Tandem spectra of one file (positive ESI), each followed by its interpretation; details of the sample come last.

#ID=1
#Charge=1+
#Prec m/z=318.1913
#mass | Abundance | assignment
97.065 | 100 | C6H9O+
101.060 | 88 | C5H9O2+
99.044 | 59 | C5H7O2+
169.086 | 58 | C9H13O3+
95.086 | 53 | C7H11+
109.101 | 51 | C8H13+
123.081 | 44 | 
113.060 | 42 | C6H9O2+
109.065 | 34 | C7H9O+
155.107 | 33 | C9H15O2+
137.096 | 32 | C9H13O+
115.075 | 30 | C6H11O2+
111.081 | 20 | C7H11O+
123.117 | 20 | C9H15+
Composition C15H28NO6+; not identified further. (p = 0.94). Observed at 5.8 min.

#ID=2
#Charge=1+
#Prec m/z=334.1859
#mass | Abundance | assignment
97.065 | 100 | C6H9O+
115.075 | 48 | C6H11O2+
113.060 | 46 | C6H9O2+
99.044 | 39 | C5H7O2+
101.060 | 38 | C5H9O2+
111.081 | 32 | C7H11O+
123.081 | 31 | 
109.065 | 28 | C7H9O+
95.086 | 24 | C7H11+
169.086 | 24 | C9H13O3+
109.101 | 14 | C8H13+
131.070 | 14 | C6H11O3+
81.070 | 13 | C6H9+
93.070 | 12 | C7H9+
Likely formula C15H24O7 ([M+NH4]+, ion C15H28NO7+). (p = 0.87). Observed at 5.8 min.

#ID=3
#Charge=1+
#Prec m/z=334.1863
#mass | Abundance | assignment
97.065 | 100 | C6H9O+
115.075 | 58 | C6H11O2+
113.060 | 50 | C6H9O2+
101.060 | 43 | C5H9O2+
99.044 | 39 | C5H7O2+
109.065 | 35 | C7H9O+
123.080 | 32 | 
169.086 | 31 | C9H13O3+
111.081 | 23 | C7H11O+
95.086 | 22 | C7H11+
111.044 | 18 | C6H7O2+
139.075 | 17 | C8H11O2+
93.070 | 13 | C7H9+
125.060 | 13 | C7H9O2+
Likely formula C15H24O7 ([M+NH4]+, ion C15H28NO7+). (p = 0.93). Observed at 5.9 min.

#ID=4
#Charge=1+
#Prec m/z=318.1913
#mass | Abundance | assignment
97.065 | 100 | C6H9O+
101.060 | 93 | C5H9O2+
169.086 | 72 | C9H13O3+
99.044 | 51 | C5H7O2+
155.107 | 48 | C9H15O2+
95.086 | 46 | C7H11+
109.065 | 40 | C7H9O+
109.101 | 40 | C8H13+
123.080 | 39 | 
137.096 | 37 | C9H13O+
113.060 | 34 | C6H9O2+
115.076 | 30 | C6H11O2+
225.113 | 26 | C12H17O4+
183.102 | 25 | C10H15O3+
Composition C15H28NO6+; not identified further. (p = 0.94). Observed at 6.0 min.

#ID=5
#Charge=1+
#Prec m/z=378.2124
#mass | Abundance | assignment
99.044 | 100 | C5H7O2+
97.065 | 89 | C6H9O+
101.060 | 51 | C5H9O2+
85.065 | 45 | C5H9O+
123.080 | 43 | 
113.060 | 42 | C6H9O2+
115.075 | 41 | C6H11O2+
111.080 | 38 | C7H11O+
141.091 | 37 | C8H13O2+
378.213 | 33 | precursor
95.086 | 20 | C7H11+
95.049 | 19 | C6H7O+
83.049 | 19 | C5H7O+
131.070 | 16 | C6H11O3+
Tentative composition C17H32NO8+. (p = 0.87). Observed at 5.7 min.
Ranked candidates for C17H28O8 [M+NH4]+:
C(OCC(COCC1CO1)(COCC1CO1)COCC1CO1)C1CO1 10%
something else 90%

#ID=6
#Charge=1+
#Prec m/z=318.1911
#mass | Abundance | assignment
101.060 | 100 | C5H9O2+
97.065 | 93 | C6H9O+
169.086 | 74 | C9H13O3+
99.044 | 53 | C5H7O2+
155.107 | 50 | C9H15O2+
109.065 | 44 | C7H9O+
95.086 | 42 | C7H11+
137.096 | 37 | C9H13O+
109.101 | 34 | C8H13+
123.080 | 34 | 
113.060 | 33 | C6H9O2+
165.091 | 27 | C10H13O2+
115.075 | 26 | C6H11O2+
183.102 | 24 | C10H15O3+
Composition C15H28NO6+; not identified further. (p = 0.94). Observed at 6.1 min.

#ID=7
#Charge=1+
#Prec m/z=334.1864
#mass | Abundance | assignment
97.065 | 100 | C6H9O+
115.075 | 56 | C6H11O2+
101.060 | 49 | C5H9O2+
113.060 | 47 | C6H9O2+
109.065 | 39 | C7H9O+
169.086 | 34 | C9H13O3+
99.044 | 32 | C5H7O2+
111.081 | 29 | C7H11O+
123.080 | 29 | 
95.086 | 19 | C7H11+
139.075 | 16 | C8H11O2+
111.044 | 15 | C6H7O2+
85.029 | 13 | C4H5O2+
81.070 | 13 | C6H9+
Likely formula C15H24O7 ([M+NH4]+, ion C15H28NO7+). (p = 0.93). Observed at 6.1 min.

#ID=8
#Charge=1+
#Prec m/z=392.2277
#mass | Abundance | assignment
97.065 | 100 | C6H9O+
113.060 | 51 | C6H9O2+
99.044 | 49 | C5H7O2+
101.060 | 42 | C5H9O2+
115.075 | 38 | C6H11O2+
123.080 | 38 | 
109.065 | 34 | C7H9O+
149.023 | 30 | C8H5O3+
111.081 | 27 | C7H11O+
95.085 | 23 | C7H11+
109.101 | 19 | C8H13+
99.081 | 19 | C6H11O+
121.101 | 17 | C9H13+
137.096 | 15 | C9H13O+
Likely formula C18H30O8 ([M+NH4]+, ion C18H34NO8+). (p = 0.94). Observed at 5.9 min.
Ranked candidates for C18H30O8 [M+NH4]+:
CC(OCC1CO1)C(OCC1CO1)C(OCC1CO1)C(C)OCC1CO1 7%
C(OCC(COCC1CO1)C(COCC1CO1)COCC1CO1)C1CO1 4%
something else 89%

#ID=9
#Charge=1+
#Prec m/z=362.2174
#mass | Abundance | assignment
97.065 | 100 | C6H9O+
99.044 | 89 | C5H7O2+
113.060 | 81 | C6H9O2+
101.060 | 62 | C5H9O2+
111.080 | 47 | C7H11O+
123.080 | 46 | 
109.065 | 32 | C7H9O+
85.065 | 28 | C5H9O+
95.085 | 22 | C7H11+
93.070 | 22 | C7H9+
137.096 | 21 | C9H13O+
99.080 | 20 | C6H11O+
115.076 | 19 | C6H11O2+
109.101 | 18 | C8H13+
Likely formula C17H28O7 ([M+NH4]+, ion C17H32NO7+). (p = 0.85). Observed at 6.1 min.

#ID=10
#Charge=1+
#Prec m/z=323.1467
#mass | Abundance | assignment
323.147 | 100 | precursor
265.105 | 29 | C12H18NaO5+
151.096 | 13 | C6H15O4+
89.060 | 12 | C4H9O2+
235.130 | 11 | C12H20NaO3+
123.080 | 8 | 
152.099 | 7 | 
177.089 | 5 | C9H14NaO2+
109.101 | 5 | C8H13+
123.042 | 4 | 
193.084 | 4 | C9H14NaO3+
209.078 | 4 | C9H14NaO4+
95.086 | 4 | C7H11+
90.063 | 4 | 
Likely formula C15H24O6 ([M+Na]+, ion C15H24NaO6+). (p = 0.95). Observed at 6.1 min.
Ranked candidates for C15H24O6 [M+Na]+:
C=C(C)C1(O)C2OC(C)(C)OC2COC12COC(C)(C)O2 8%
C=CCOC1C(C2COC(C)(C)O2)OC2OC(C)(C)OC21 4%
something else 88%

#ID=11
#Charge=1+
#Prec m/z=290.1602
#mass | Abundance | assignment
169.086 | 100 | C9H13O3+
127.075 | 29 | C7H11O2+
101.060 | 28 | C5H9O2+
227.128 | 25 | C12H19O4+
109.065 | 21 | C7H9O+
97.065 | 20 | C6H9O+
123.081 | 19 | 
111.044 | 17 | C6H7O2+
273.133 | 17 | C13H21O6+
167.107 | 16 | C10H15O2+
121.101 | 15 | C9H13+
139.111 | 14 | C9H15O+
185.117 | 13 | C10H17O3+
113.060 | 13 | C6H9O2+
Composition C13H24NO6+; not identified further. (p = 0.95). Observed at 6.1 min.

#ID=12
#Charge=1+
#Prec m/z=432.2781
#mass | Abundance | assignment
89.060 | 100 | 
133.086 | 69 | 
97.065 | 35 | C6H9O+
119.086 | 30 | C9H11+
123.080 | 29 | 
415.254 | 24 | 
177.112 | 22 | 
113.060 | 22 | C6H9O2+
99.044 | 21 | C5H7O2+
95.086 | 17 | C7H11+
109.101 | 16 | C8H13+
107.085 | 15 | C8H11+
111.081 | 14 | C7H11O+
101.060 | 14 | C5H9O2+
Level 4: C22H42NO5S+. Observed at 6.1 min.

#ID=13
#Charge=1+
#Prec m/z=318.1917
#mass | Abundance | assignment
97.065 | 100 | C6H9O+
101.060 | 96 | C5H9O2+
169.086 | 71 | C9H13O3+
95.086 | 56 | C7H11+
99.044 | 51 | C5H7O2+
109.101 | 47 | C8H13+
155.107 | 45 | C9H15O2+
113.060 | 45 | C6H9O2+
137.096 | 41 | C9H13O+
109.065 | 39 | C7H9O+
115.075 | 39 | C6H11O2+
123.081 | 38 | 
225.112 | 23 | C12H17O4+
183.102 | 22 | C10H15O3+
Composition C15H28NO6+; not identified further. (p = 0.94). Observed at 5.9 min.

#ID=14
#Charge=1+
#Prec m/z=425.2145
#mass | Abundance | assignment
123.042 | 100 | 
425.213 | 91 | precursor
237.110 | 79 | C11H18NaO4+
137.057 | 35 | 
181.084 | 30 | C8H14NaO3+
295.151 | 28 | C14H24NaO5+
179.068 | 27 | C8H12NaO3+
193.084 | 21 | C9H14NaO3+
177.089 | 20 | C9H14NaO2+
195.100 | 20 | C9H16NaO3+
351.178 | 12 | C17H28NaO6+
121.063 | 11 | C6H10NaO+
223.094 | 11 | C10H16NaO4+
235.130 | 11 | C12H20NaO3+
Likely formula C20H34O8 ([M+Na]+, ion C20H34NaO8+). (p = 0.92). Observed at 5.6 min.

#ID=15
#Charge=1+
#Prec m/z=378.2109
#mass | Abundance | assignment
97.065 | 100 | C6H9O+
99.044 | 86 | C5H7O2+
123.080 | 45 | 
111.081 | 41 | C7H11O+
113.060 | 40 | C6H9O2+
101.060 | 36 | C5H9O2+
115.075 | 34 | C6H11O2+
95.086 | 26 | C7H11+
141.091 | 26 | C8H13O2+
85.065 | 25 | C5H9O+
378.212 | 22 | precursor
109.101 | 21 | C8H13+
99.081 | 18 | C6H11O+
137.096 | 17 | C9H13O+
Composition C17H32NO8+; not identified further. (p = 0.95). Observed at 5.9 min.
Ranked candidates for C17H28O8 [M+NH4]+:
C(OCC(COCC1CO1)(COCC1CO1)COCC1CO1)C1CO1 25%
something else 75%

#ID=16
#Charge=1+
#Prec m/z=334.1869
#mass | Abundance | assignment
97.065 | 100 | C6H9O+
115.075 | 52 | C6H11O2+
101.060 | 47 | C5H9O2+
113.060 | 43 | C6H9O2+
109.065 | 40 | C7H9O+
169.086 | 35 | C9H13O3+
123.081 | 32 | 
99.044 | 31 | C5H7O2+
111.080 | 29 | C7H11O+
95.086 | 22 | C7H11+
111.044 | 16 | C6H7O2+
141.091 | 13 | C8H13O2+
139.075 | 12 | C8H11O2+
131.070 | 12 | C6H11O3+
Likely formula C15H24O7 ([M+NH4]+, ion C15H28NO7+). (p = 0.93). Observed at 6.0 min.

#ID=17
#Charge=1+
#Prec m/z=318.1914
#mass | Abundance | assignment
97.065 | 100 | C6H9O+
113.060 | 71 | C6H9O2+
101.060 | 63 | C5H9O2+
99.044 | 54 | C5H7O2+
123.080 | 45 | 
95.086 | 45 | C7H11+
169.086 | 33 | C9H13O3+
109.065 | 31 | C7H9O+
111.080 | 27 | C7H11O+
115.075 | 25 | C6H11O2+
109.101 | 24 | C8H13+
95.049 | 23 | C6H7O+
137.096 | 22 | C9H13O+
155.107 | 21 | C9H15O2+
Composition C15H28NO6+; not identified further. (p = 0.97). Observed at 5.4 min.

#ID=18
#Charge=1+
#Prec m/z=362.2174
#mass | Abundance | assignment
97.065 | 100 | C6H9O+
99.044 | 98 | C5H7O2+
113.060 | 81 | C6H9O2+
101.060 | 65 | C5H9O2+
111.080 | 47 | C7H11O+
123.081 | 44 | 
95.086 | 30 | C7H11+
109.065 | 26 | C7H9O+
85.065 | 26 | C5H9O+
95.049 | 25 | C6H7O+
115.075 | 24 | C6H11O2+
93.070 | 21 | C7H9+
137.096 | 18 | C9H13O+
99.080 | 17 | C6H11O+
Likely formula C17H28O7 ([M+NH4]+, ion C17H32NO7+). (p = 0.84). Observed at 5.9 min.

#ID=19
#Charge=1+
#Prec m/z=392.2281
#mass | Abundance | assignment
97.065 | 100 | C6H9O+
113.060 | 64 | C6H9O2+
99.044 | 50 | C5H7O2+
115.075 | 45 | C6H11O2+
123.081 | 40 | 
101.060 | 35 | C5H9O2+
109.065 | 34 | C7H9O+
111.080 | 30 | C7H11O+
95.086 | 22 | C7H11+
125.060 | 19 | C7H9O2+
137.096 | 19 | C9H13O+
169.086 | 17 | C9H13O3+
109.101 | 17 | C8H13+
81.070 | 17 | C6H9+
Tentative composition C18H34NO8+. (p = 0.64). Observed at 6.1 min.

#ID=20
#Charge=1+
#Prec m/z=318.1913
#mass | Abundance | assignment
97.065 | 100 | C6H9O+
101.060 | 76 | C5H9O2+
99.044 | 52 | C5H7O2+
113.060 | 51 | C6H9O2+
270.279 | 50 | 
123.080 | 46 | 
137.096 | 42 | C9H13O+
169.086 | 40 | C9H13O3+
155.107 | 39 | C9H15O2+
109.101 | 33 | C8H13+
95.086 | 31 | C7H11+
109.065 | 31 | C7H9O+
115.075 | 27 | C6H11O2+
111.080 | 21 | C7H11O+
Composition C15H28NO6+; not identified further. (p = 0.97). Observed at 5.6 min.

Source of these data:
Acquired on: Q Exactive
Study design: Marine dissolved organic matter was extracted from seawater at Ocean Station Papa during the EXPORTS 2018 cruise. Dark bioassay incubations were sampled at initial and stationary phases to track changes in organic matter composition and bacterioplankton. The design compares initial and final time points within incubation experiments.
Sample: run type: blank
Project: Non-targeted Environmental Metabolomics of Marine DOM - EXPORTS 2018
